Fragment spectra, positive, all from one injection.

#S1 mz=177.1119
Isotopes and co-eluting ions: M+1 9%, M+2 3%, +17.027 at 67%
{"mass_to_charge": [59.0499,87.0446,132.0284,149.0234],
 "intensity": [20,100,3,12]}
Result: Peaks explained: 87.0446 C4H7O2+, 59.0499 C3H7O+. C8H17O4+; most likely C8H16O4 as [M+H]+. No structure assigned. It comes off at 20.9 min. CE 35.

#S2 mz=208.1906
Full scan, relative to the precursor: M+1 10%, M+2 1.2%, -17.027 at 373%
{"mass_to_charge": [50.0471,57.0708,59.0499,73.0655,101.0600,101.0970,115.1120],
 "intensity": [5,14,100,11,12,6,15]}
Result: Fragment formulas: 115.1120 C7H15O+, 59.0499 C3H7O+, 57.0708 C4H9+. C10H26NO3+; most likely C10H22O3 as [M+NH4]+. No structure assigned. It comes off at 20.7 min. CE 35.

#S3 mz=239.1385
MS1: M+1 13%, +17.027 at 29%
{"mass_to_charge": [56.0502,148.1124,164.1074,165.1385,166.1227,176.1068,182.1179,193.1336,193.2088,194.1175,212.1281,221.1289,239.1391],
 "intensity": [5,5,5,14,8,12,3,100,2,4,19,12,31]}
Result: The ion is C12H19N2O3+. It comes off at 20.8 min. CE 35.
Possible structures for C12H18N2O3 [M+H]+ (probability): 4% O=C(O)C1C2CNCC(C2)C2CCCC(=O)N21; 4% 2-amino-6-(2-formyl-5-methylpyrrol-1-yl)hexanoic acid, Cc1ccc(C=O)n1CCCCC(N)C(=O)O (in silico); 3% O=C(O)C1CC2(CN1)CC1(CCCC1)NC2=O; 89% other

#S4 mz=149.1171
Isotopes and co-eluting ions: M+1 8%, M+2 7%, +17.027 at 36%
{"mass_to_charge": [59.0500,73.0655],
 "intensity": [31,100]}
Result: C7H17O3+; most likely C7H16O3 as [M+H]+. No structure assigned. Class: Organooxygen compounds. It comes off at 20.9 min. CE 35.
Possible structures for C7H16O3 [M+H]+ (probability): 21% 1-(1-methoxypropan-2-yloxy)propan-2-ol, COCC(C)OCC(C)O; 3% 2-(2-methoxypropoxy)propan-1-ol, COC(C)COC(C)CO; 76% other

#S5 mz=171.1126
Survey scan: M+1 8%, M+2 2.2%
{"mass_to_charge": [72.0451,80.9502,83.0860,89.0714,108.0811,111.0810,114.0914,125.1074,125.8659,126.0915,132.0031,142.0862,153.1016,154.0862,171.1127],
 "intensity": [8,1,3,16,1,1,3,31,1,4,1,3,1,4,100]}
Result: The ion is C8H15N2O2+. It comes off at 21.0 min. CE 35.
Possible structures for C8H14N2O2 [M+H]+ (probability): 10% 1,5-diazecane-2,6-dione, O=C1CCCCNC(=O)CCN1; 90% other

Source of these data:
Sample origin: Mus musculus
Acquired on: Thermo Q Exactive Orbitrap
Preparation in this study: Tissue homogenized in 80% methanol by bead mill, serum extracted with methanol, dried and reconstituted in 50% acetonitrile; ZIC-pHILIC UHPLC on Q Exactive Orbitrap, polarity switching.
Genotype: Akita diabetic dam
Time: embryonic day 18
Health: diabetic pregnancy (hyperglycemic)
Material: fetal brain
Treatment: 13C-glucose infusion of dam for 3 hours
Dataset: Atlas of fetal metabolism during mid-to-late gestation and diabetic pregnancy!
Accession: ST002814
